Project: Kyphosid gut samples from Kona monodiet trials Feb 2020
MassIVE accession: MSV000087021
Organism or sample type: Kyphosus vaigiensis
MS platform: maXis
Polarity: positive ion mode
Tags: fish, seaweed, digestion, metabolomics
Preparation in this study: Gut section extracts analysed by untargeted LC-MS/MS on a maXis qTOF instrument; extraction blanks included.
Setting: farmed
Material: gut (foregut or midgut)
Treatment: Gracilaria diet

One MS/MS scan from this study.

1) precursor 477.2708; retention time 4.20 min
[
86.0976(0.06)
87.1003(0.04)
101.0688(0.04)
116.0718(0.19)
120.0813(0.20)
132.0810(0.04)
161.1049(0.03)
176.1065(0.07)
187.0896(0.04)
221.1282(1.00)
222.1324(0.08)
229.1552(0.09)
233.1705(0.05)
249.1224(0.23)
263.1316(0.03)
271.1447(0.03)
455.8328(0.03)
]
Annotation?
The ion is C24H37N4O6+. Class: Polypeptides. Estimated probability 0.99.
Annotated peaks: 86.0976 = C5H12N+; 116.0718 = C5H10NO2+; 120.0813 = C8H10N+; 221.1282 = C12H17N2O2+; 229.1552 = C11H21N2O3+
